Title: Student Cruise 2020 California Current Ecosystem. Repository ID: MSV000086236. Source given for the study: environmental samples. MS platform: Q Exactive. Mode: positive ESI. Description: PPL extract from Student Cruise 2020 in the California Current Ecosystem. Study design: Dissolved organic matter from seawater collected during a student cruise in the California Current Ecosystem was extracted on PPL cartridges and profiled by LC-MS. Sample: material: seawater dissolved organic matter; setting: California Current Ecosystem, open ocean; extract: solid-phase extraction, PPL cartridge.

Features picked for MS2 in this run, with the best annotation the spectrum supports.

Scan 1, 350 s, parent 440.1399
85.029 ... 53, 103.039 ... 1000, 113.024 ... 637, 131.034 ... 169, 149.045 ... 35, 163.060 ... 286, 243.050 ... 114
Composition C16H26NO13+; not identified further. Confidence 0.97.
Assigned peaks: m/z 85.029 C4H5O2+; m/z 103.039 C4H7O3+; m/z 113.024 C5H5O3+; m/z 131.034 C5H7O4+; m/z 163.060 C6H11O5+; m/z 243.050 C10H11O7+

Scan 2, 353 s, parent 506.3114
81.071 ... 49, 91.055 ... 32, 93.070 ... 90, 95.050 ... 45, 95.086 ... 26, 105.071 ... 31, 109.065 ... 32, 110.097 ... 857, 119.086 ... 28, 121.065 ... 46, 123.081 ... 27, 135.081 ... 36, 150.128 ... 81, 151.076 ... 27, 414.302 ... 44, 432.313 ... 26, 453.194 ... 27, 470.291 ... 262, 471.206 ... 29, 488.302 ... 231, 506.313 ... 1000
Best ion formula, uncertain: C28H44NO7+. Confidence 0.86.
Assigned peaks: m/z 81.071 C6H9+; m/z 93.070 C7H9+; m/z 95.050 C6H7O+; m/z 110.097 C7H12N+; m/z 121.065 C8H9O+; m/z 135.081 C9H11O+; m/z 150.128 C10H16N+; m/z 414.302 C26H40NO3+ (loss of C2H4O4); m/z 470.291 C28H40NO5+ (loss of 2 H2O); m/z 488.302 C28H42NO6+ (loss of H2O); m/z 506.313 C28H44NO7+ (precursor)

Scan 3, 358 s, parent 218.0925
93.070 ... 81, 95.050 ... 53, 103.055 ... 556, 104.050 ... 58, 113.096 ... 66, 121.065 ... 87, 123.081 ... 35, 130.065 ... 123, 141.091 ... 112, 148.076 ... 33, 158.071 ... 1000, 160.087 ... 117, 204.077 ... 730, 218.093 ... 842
Likely formula C11H11N3O2 ([M+H]+, ion C11H12N3O2+). Likely class: Diazanaphthalenes. Confidence 0.96.
Assigned peaks: m/z 93.070 C7H9+; m/z 95.050 C6H7O+; m/z 103.055 C8H7+; m/z 104.050 C7H6N+; m/z 121.065 C8H9O+ (loss of C3H3N3O); m/z 130.065 C9H8N+ (loss of C2H4N2O2); m/z 158.071 C9H8N3+ (loss of C2H4O2); m/z 160.087 C9H10N3+ (loss of C2H2O2); m/z 204.077 C10H10N3O2+ (loss of CH2); m/z 218.093 C11H12N3O2+ (precursor)
Chance of each structure for C11H11N3O2 [M+H]+: 0.14 COC(=O)c1nnc2cc(C)c(C)cc2n1 (in silico); 0.86 not listed

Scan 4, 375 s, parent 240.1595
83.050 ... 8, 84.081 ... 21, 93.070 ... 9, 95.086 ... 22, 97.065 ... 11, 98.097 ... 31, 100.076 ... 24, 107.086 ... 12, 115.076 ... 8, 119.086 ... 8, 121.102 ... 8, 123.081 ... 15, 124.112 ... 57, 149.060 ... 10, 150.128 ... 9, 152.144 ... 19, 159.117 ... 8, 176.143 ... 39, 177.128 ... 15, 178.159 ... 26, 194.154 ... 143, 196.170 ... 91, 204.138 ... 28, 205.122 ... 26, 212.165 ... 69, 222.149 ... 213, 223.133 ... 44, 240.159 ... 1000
Composition C13H22NO3+; not identified further. Confidence 1.00.
Assigned peaks: m/z 84.081 C5H10N+; m/z 93.070 C7H9+; m/z 95.086 C7H11+; m/z 97.065 C6H9O+; m/z 98.097 C6H12N+; m/z 100.076 C5H10NO+; m/z 107.086 C8H11+; m/z 123.081 C8H11O+; m/z 124.112 C8H14N+; m/z 150.128 C10H16N+ (loss of C3H6O3); m/z 152.144 C10H18N+ (loss of C3H4O3); m/z 176.143 C12H18N+ (loss of CH2O2 + H2O); m/z 177.128 C12H17O+ (loss of CH5NO2); m/z 178.159 C12H20N+ (loss of CH2O3); m/z 194.154 C12H20NO+ (loss of CH2O2); m/z 196.170 C12H22NO+ (loss of CO2); m/z 204.138 C13H18NO+ (loss of 2 H2O); m/z 205.122 C13H17O2+ (loss of H2O + NH3); m/z 212.165 C12H22NO2+ (loss of CO); m/z 222.149 C13H20NO2+ (loss of H2O); m/z 240.159 C13H22NO3+ (precursor)

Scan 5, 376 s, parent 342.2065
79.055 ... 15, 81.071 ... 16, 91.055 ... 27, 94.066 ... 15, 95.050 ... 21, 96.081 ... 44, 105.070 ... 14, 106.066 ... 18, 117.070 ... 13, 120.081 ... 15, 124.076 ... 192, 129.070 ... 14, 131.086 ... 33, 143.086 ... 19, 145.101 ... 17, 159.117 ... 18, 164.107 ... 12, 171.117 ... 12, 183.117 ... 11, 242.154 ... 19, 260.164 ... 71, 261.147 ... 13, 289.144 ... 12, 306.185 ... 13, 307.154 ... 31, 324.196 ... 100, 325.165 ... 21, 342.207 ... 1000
Composition C21H28NO3+; not identified further. Confidence 1.00.
Assigned peaks: m/z 79.055 C6H7+; m/z 81.071 C6H9+; m/z 91.055 C7H7+; m/z 94.066 C6H8N+; m/z 95.050 C6H7O+; m/z 96.081 C6H10N+; m/z 105.070 C8H9+; m/z 106.066 C7H8N+; m/z 117.070 C9H9+; m/z 120.081 C8H10N+; m/z 124.076 C7H10NO+; m/z 129.070 C10H9+; m/z 131.086 C10H11+; m/z 143.086 C11H11+; m/z 145.101 C11H13+; m/z 159.117 C12H15+; m/z 164.107 C10H14NO+; m/z 171.117 C13H15+; m/z 183.117 C14H15+; m/z 260.164 C16H22NO2+ (loss of C5H6O); m/z 324.196 C21H26NO2+ (loss of H2O); m/z 342.207 C21H28NO3+ (precursor)

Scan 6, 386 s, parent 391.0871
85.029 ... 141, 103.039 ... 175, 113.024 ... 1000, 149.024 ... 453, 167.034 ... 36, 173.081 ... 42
Composition C15H19O12+; not identified further. This ion alone may not settle the call. Confidence 0.95.
Assigned peaks: m/z 85.029 C4H5O2+; m/z 103.039 C4H7O3+; m/z 113.024 C5H5O3+; m/z 149.024 C8H5O3+; m/z 173.081 C8H13O4+

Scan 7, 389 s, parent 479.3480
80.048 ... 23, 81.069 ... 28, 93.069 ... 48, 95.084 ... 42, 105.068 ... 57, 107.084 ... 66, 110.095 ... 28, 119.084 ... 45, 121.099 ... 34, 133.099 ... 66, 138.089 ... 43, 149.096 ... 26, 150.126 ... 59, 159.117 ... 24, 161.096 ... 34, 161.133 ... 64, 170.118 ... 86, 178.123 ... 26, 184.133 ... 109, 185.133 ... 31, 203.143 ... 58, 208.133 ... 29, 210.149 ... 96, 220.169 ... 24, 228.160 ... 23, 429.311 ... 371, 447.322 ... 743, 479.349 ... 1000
Likely formula C27H46N2O5 ([M+H]+, ion C27H47N2O5+). Confidence 0.97.
Assigned peaks: m/z 161.096 C11H13O+; m/z 161.133 C12H17+; m/z 170.118 C9H16NO2+; m/z 184.133 C10H18NO2+; m/z 185.133 C14H17+; m/z 203.143 C14H19O+; m/z 210.149 C12H20NO2+; m/z 429.311 C26H41N2O3+ (loss of CH6O2); m/z 447.322 C26H43N2O4+ (loss of CH4O); m/z 479.349 C27H47N2O5+ (precursor)

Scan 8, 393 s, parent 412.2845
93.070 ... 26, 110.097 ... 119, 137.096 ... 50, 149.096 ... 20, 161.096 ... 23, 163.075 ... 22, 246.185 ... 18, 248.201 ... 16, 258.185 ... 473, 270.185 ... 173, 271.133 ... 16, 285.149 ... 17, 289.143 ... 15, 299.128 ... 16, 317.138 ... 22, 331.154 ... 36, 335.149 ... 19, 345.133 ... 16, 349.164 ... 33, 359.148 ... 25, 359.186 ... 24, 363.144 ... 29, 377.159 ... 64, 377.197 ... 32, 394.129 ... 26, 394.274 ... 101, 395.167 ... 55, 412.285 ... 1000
Composition C26H38NO3+; not identified further. Confidence 0.97.
Assigned peaks: m/z 93.070 C7H9+; m/z 110.097 C7H12N+; m/z 137.096 C9H13O+; m/z 149.096 C10H13O+; m/z 161.096 C11H13O+; m/z 163.075 C10H11O2+; m/z 258.185 C17H24NO+; m/z 394.274 C26H36NO2+ (loss of H2O); m/z 412.285 C26H38NO3+ (precursor)

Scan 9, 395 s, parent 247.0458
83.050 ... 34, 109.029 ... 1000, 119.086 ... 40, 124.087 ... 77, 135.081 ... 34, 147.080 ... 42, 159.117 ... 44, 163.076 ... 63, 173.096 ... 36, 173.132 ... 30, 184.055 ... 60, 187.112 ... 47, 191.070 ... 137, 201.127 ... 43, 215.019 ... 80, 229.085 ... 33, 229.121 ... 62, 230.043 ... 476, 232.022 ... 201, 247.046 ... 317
Likely formula C10H14O3S2 ([M+H]+, ion C10H15O3S2+). Confidence 0.92.
Assigned peaks: m/z 109.029 C6H5O2+; m/z 147.080 C10H11O+ (loss of H4O2S2); m/z 163.076 C10H11O2+ (loss of H4OS2); m/z 215.019 C9H11O2S2+ (loss of CH4O); m/z 230.043 C10H14O2S2+•; m/z 232.022 C9H12O3S2+•; m/z 247.046 C10H15O3S2+ (precursor)
Chance of each structure for C10H14O3S2 [M+H]+: 0.18 COc1cc([S+](C)[O-])c(OC)cc1SC (in silico); 0.82 not listed

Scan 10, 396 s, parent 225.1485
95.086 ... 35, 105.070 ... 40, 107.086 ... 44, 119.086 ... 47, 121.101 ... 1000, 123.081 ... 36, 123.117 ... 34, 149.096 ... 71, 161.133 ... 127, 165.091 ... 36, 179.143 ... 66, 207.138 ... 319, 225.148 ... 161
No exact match. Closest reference: 2-Methyl-3-methoxy-4-phenylbutyric acid, COC(Cc1ccccc1)C(C)C(=O)O ([M+H]+ 209.1172), shifted by +16.0313 (+CH4). 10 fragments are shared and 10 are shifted. Likely C13H20O3, observed as [M+H]+. Treat the relationship as a lead only.
Assigned peaks: m/z 95.086 C7H11+; m/z 105.070 C8H9+; m/z 107.086 C8H11+; m/z 119.086 C9H11+; m/z 121.101 C9H13+; m/z 123.081 C8H11O+; m/z 123.117 C9H15+; m/z 149.096 C10H13O+ (loss of C3H8O2); m/z 161.133 C12H17+ (loss of CH2O2 + H2O); m/z 165.091 C10H13O2+ (loss of C3H8O); m/z 179.143 C12H19O+ (loss of CH2O2); m/z 207.138 C13H19O2+ (loss of H2O); m/z 225.148 C13H21O3+ (precursor)

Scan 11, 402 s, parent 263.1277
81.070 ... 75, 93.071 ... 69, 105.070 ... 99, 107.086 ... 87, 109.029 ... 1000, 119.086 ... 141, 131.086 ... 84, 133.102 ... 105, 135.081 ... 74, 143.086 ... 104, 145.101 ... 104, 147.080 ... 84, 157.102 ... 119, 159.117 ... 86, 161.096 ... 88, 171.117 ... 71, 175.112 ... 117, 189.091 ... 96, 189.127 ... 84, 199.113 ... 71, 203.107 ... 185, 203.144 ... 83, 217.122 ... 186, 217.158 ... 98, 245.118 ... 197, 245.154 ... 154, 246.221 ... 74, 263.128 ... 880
Composition C15H19O4+; not identified further. Confidence 1.00.
Assigned peaks: m/z 81.070 C6H9+; m/z 93.071 C7H9+; m/z 105.070 C8H9+; m/z 107.086 C8H11+; m/z 109.029 C6H5O2+; m/z 119.086 C9H11+; m/z 131.086 C10H11+; m/z 135.081 C9H11O+; m/z 143.086 C11H11+; m/z 145.101 C11H13+; m/z 147.080 C10H11O+; m/z 157.102 C12H13+; m/z 159.117 C12H15+; m/z 161.096 C11H13O+; m/z 171.117 C13H15+ (loss of C2H4O4); m/z 175.112 C12H15O+ (loss of C3H4O3); m/z 189.091 C12H13O2+ (loss of C3H6O2); m/z 189.127 C13H17O+ (loss of C2H2O3); m/z 199.113 C14H15O+ (loss of CH2O2 + H2O); m/z 203.107 C13H15O2+ (loss of C2H4O2); m/z 217.122 C14H17O2+ (loss of CH2O2); m/z 245.118 C15H17O3+ (loss of H2O); m/z 263.128 C15H19O4+ (precursor)

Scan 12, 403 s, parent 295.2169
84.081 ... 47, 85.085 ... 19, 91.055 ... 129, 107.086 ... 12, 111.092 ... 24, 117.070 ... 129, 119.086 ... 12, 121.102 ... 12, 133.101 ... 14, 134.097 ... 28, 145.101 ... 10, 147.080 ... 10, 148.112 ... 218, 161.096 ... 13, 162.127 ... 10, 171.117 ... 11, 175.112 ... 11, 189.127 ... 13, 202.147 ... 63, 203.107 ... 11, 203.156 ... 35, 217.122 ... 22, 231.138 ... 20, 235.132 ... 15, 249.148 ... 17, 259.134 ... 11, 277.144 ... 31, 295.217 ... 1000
Composition C20H27N2+; not identified further. Confidence 0.99.
Assigned peaks: m/z 84.081 C5H10N+; m/z 91.055 C7H7+; m/z 107.086 C8H11+; m/z 111.092 C6H11N2+; m/z 117.070 C9H9+; m/z 119.086 C9H11+; m/z 121.102 C9H13+; m/z 134.097 C9H12N+; m/z 145.101 C11H13+; m/z 148.112 C10H14N+; m/z 162.127 C11H16N+; m/z 171.117 C13H15+; m/z 202.147 C13H18N2+•; m/z 203.156 C13H19N2+ (loss of C7H8); m/z 295.217 C20H27N2+ (precursor)

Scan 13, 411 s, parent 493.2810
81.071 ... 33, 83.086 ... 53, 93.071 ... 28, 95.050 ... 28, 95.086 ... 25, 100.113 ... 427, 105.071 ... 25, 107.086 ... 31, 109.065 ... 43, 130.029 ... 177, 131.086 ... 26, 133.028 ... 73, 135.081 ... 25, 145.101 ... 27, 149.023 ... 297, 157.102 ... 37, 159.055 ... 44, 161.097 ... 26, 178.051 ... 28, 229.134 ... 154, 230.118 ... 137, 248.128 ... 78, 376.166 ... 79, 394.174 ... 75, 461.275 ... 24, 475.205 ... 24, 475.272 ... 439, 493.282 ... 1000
Composition C28H37N4O4+; not identified further. Likely class: Benzene and substituted derivatives. Confidence 0.96.
Assigned peaks: m/z 81.071 C6H9+; m/z 83.086 C6H11+; m/z 93.071 C7H9+; m/z 95.050 C6H7O+; m/z 95.086 C7H11+; m/z 100.113 C6H14N+; m/z 105.071 C8H9+; m/z 107.086 C8H11+; m/z 109.065 C7H9O+; m/z 131.086 C10H11+; m/z 133.028 C8H5O2+; m/z 135.081 C9H11O+; m/z 145.101 C11H13+; m/z 149.023 C8H5O3+; m/z 157.102 C12H13+; m/z 159.055 C9H7N2O+; m/z 161.097 C11H13O+; m/z 178.051 C9H8NO3+; m/z 229.134 C14H17N2O+; m/z 230.118 C14H16NO2+; m/z 248.128 C12H16N4O2+•; m/z 376.166 C22H22N3O3+; m/z 475.272 C28H35N4O3+ (loss of H2O); m/z 493.282 C28H37N4O4+ (precursor)

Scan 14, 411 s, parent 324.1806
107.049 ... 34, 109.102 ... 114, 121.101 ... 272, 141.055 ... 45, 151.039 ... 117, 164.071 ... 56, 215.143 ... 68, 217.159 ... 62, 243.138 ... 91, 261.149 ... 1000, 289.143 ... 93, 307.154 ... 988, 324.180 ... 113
Likely formula C17H22O5 ([M+NH4]+, ion C17H26NO5+). Confidence 0.99.
Assigned peaks: m/z 109.102 C8H13+; m/z 121.101 C9H13+; m/z 141.055 C7H9O3+; m/z 151.039 C8H7O3+; m/z 164.071 C9H10NO2+; m/z 215.143 C15H19O+; m/z 217.159 C15H21O+; m/z 243.138 C16H19O2+ (loss of CH7NO3); m/z 261.149 C16H21O3+ (loss of CH5NO2); m/z 307.154 C17H23O5+ (loss of NH3); m/z 324.180 C17H26NO5+ (precursor)

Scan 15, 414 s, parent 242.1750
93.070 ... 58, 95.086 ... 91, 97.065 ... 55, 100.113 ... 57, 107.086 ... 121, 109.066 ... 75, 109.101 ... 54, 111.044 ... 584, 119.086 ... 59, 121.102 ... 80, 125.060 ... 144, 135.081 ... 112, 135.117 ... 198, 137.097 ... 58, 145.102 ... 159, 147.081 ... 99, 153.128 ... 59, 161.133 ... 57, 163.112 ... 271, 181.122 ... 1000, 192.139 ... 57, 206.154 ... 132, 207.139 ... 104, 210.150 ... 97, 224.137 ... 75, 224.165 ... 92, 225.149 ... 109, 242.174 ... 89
Composition C13H24NO3+; not identified further. Confidence 1.00.
Assigned peaks: m/z 93.070 C7H9+; m/z 95.086 C7H11+; m/z 97.065 C6H9O+; m/z 100.113 C6H14N+; m/z 107.086 C8H11+; m/z 109.066 C7H9O+; m/z 109.101 C8H13+; m/z 111.044 C6H7O2+; m/z 119.086 C9H11+; m/z 121.102 C9H13+; m/z 125.060 C7H9O2+; m/z 135.117 C10H15+; m/z 137.097 C9H13O+; m/z 145.102 C11H13+ (loss of C2H11NO3); m/z 147.081 C10H11O+ (loss of C3H13NO2); m/z 153.128 C10H17O+ (loss of C3H7NO2); m/z 161.133 C12H17+ (loss of CH7NO3); m/z 163.112 C11H15O+ (loss of C2H9NO2); m/z 181.122 C11H17O2+ (loss of C2H7NO); m/z 192.139 C12H18NO+ (loss of CH6O2); m/z 206.154 C13H20NO+ (loss of 2 H2O); m/z 207.139 C13H19O2+ (loss of H2O + NH3); m/z 210.150 C12H20NO2+ (loss of CH4O); m/z 224.165 C13H22NO2+ (loss of H2O); m/z 225.149 C13H21O3+ (loss of NH3); m/z 242.174 C13H24NO3+ (precursor)

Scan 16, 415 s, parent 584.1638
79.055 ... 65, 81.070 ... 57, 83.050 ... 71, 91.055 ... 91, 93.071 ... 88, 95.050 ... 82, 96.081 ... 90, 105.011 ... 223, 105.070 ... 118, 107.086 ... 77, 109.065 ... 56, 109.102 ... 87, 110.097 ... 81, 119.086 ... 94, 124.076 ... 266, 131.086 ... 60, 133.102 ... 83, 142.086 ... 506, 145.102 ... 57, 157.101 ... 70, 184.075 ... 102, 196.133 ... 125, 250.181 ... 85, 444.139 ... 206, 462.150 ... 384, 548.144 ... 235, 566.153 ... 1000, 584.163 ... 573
C24H26ClF3N7O5+ fits the precursor and fragments; [M+H]+ of C24H25ClF3N7O5. Structure not assigned.
Assigned peaks: m/z 81.070 C6H9+; m/z 83.050 C5H7O+; m/z 95.050 C6H7O+; m/z 96.081 C6H10N+; m/z 109.065 C7H9O+; m/z 109.102 C8H13+; m/z 110.097 C7H12N+; m/z 119.086 C9H11+; m/z 124.076 C7H10NO+; m/z 131.086 C10H11+; m/z 142.086 C7H12NO2+; m/z 145.102 C11H13+; m/z 548.144 C24H22ClF3N7O3+ (loss of 2 H2O); m/z 566.153 C24H24ClF3N7O4+ (loss of H2O); m/z 584.163 C24H26ClF3N7O5+ (precursor)

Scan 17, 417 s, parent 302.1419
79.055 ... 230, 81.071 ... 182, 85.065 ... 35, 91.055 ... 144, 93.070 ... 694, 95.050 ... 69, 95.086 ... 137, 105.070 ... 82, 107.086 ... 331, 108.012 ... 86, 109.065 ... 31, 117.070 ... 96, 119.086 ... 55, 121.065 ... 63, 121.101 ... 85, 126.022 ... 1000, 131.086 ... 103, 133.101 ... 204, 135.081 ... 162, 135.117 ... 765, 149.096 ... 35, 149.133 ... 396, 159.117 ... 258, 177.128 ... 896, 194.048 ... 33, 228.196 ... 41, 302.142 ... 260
Level 3: related to FA 18:3 amide of taurine, with -C6H12 (-84.0939 Da). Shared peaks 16, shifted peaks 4. Formula C14H23NO4S, [M+H]+. The scaffold is a hypothesis.
Assigned peaks: m/z 79.055 C6H7+; m/z 81.071 C6H9+; m/z 93.070 C7H9+; m/z 95.086 C7H11+; m/z 105.070 C8H9+; m/z 107.086 C8H11+; m/z 108.012 C2H6NO2S+; m/z 117.070 C9H9+; m/z 119.086 C9H11+; m/z 121.065 C8H9O+; m/z 121.101 C9H13+; m/z 126.022 C2H8NO3S+; m/z 131.086 C10H11+; m/z 135.117 C10H15+; m/z 149.133 C11H17+; m/z 159.117 C12H15+; m/z 177.128 C12H17O+; m/z 302.142 C14H24NO4S+ (precursor)

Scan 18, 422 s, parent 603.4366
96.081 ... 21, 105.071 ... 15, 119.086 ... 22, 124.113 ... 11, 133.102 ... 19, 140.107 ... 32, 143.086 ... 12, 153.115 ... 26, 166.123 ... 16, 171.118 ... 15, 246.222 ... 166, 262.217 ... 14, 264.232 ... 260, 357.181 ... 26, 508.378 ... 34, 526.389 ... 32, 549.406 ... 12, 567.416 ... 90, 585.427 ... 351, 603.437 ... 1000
Composition C35H59N2O6+; not identified further. Confidence 0.98.
Assigned peaks: m/z 96.081 C6H10N+; m/z 105.071 C8H9+; m/z 119.086 C9H11+; m/z 140.107 C8H14NO+; m/z 166.123 C10H16NO+; m/z 171.118 C13H15+; m/z 246.222 C17H28N+; m/z 262.217 C17H28NO+; m/z 264.232 C17H30NO+; m/z 567.416 C35H55N2O4+ (loss of 2 H2O); m/z 585.427 C35H57N2O5+ (loss of H2O); m/z 603.437 C35H59N2O6+ (precursor)

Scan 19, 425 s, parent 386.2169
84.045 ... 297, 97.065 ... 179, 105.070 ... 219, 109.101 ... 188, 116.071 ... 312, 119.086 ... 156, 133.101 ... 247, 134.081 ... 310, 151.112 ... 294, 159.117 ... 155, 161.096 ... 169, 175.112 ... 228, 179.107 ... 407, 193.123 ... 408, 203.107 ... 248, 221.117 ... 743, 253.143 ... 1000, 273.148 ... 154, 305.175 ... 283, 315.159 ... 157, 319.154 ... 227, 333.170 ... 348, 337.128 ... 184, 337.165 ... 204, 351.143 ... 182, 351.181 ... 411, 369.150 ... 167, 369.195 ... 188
Composition C19H32NO7+; not identified further. Confidence 0.91.
Assigned peaks: m/z 84.045 C4H6NO+; m/z 97.065 C6H9O+; m/z 105.070 C8H9+; m/z 109.101 C8H13+; m/z 116.071 C5H10NO2+; m/z 119.086 C9H11+; m/z 134.081 C5H12NO3+; m/z 151.112 C10H15O+; m/z 159.117 C12H15+; m/z 161.096 C11H13O+; m/z 175.112 C12H15O+; m/z 179.107 C11H15O2+; m/z 193.123 C12H17O2+; m/z 203.107 C13H15O2+; m/z 221.117 C13H17O3+; m/z 253.143 C14H21O4+; m/z 305.175 C18H25O4+ (loss of CH7NO3); m/z 319.154 C18H23O5+ (loss of CH9NO2); m/z 337.165 C18H25O6+ (loss of CH7NO); m/z 351.181 C19H27O6+ (loss of H2O + NH3)

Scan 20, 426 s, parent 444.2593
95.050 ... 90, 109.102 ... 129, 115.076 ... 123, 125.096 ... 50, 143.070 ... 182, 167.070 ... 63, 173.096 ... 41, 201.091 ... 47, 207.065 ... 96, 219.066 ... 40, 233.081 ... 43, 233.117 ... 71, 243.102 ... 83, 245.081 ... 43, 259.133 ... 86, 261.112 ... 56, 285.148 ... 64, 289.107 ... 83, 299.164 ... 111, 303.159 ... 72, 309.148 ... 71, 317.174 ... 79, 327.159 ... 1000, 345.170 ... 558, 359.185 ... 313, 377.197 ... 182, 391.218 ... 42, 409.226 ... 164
Likely formula C22H34O8 ([M+NH4]+, ion C22H38NO8+). Confidence 0.98.
Assigned peaks: m/z 95.050 C6H7O+; m/z 109.102 C8H13+; m/z 115.076 C6H11O2+; m/z 125.096 C8H13O+; m/z 143.070 C7H11O3+; m/z 167.070 C9H11O3+; m/z 173.096 C12H13O+; m/z 207.065 C11H11O4+; m/z 219.066 C12H11O4+; m/z 243.102 C15H15O3+; m/z 327.159 C20H23O4+; m/z 345.170 C20H25O5+ (loss of C2H13NO3); m/z 359.185 C21H27O5+ (loss of CH11NO3); m/z 377.197 C21H29O6+ (loss of CH9NO2)

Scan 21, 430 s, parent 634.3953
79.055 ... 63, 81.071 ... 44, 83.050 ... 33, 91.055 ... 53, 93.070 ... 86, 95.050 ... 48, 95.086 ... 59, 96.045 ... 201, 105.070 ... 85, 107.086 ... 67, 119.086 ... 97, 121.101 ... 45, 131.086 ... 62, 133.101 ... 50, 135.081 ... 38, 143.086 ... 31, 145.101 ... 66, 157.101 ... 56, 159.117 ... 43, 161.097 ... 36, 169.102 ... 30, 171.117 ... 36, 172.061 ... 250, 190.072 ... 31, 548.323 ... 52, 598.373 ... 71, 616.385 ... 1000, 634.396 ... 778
Composition C35H56NO9+; not identified further. Confidence 1.00.
Assigned peaks: m/z 79.055 C6H7+; m/z 81.071 C6H9+; m/z 91.055 C7H7+; m/z 93.070 C7H9+; m/z 95.050 C6H7O+; m/z 95.086 C7H11+; m/z 96.045 C5H6NO+; m/z 105.070 C8H9+; m/z 107.086 C8H11+; m/z 119.086 C9H11+; m/z 121.101 C9H13+; m/z 131.086 C10H11+; m/z 145.101 C11H13+; m/z 157.101 C12H13+; m/z 159.117 C12H15+; m/z 172.061 C7H10NO4+; m/z 548.323 C30H46NO8+ (loss of C5H10O); m/z 616.385 C35H54NO8+ (loss of H2O); m/z 634.396 C35H56NO9+ (precursor)

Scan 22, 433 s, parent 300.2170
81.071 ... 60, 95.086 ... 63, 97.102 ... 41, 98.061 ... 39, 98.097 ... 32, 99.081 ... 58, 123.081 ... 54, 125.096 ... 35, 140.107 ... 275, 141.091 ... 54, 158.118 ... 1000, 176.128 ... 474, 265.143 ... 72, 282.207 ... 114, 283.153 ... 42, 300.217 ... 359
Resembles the [M+H]+ spectrum of a known compound (CC(C)CC1NC(=O)CCCCCCCC(C)OC(=O)CC1O, m/z 328.2482); the precursor differs by -C2H4. 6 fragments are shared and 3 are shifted. So [M+H]+ of C16H29NO4. The formula is firmer than the structure.
Assigned peaks: m/z 123.081 C8H11O+; m/z 140.107 C8H14NO+; m/z 158.118 C8H16NO2+; m/z 176.128 C8H18NO3+; m/z 282.207 C16H28NO3+ (loss of H2O); m/z 300.217 C16H30NO4+ (precursor)
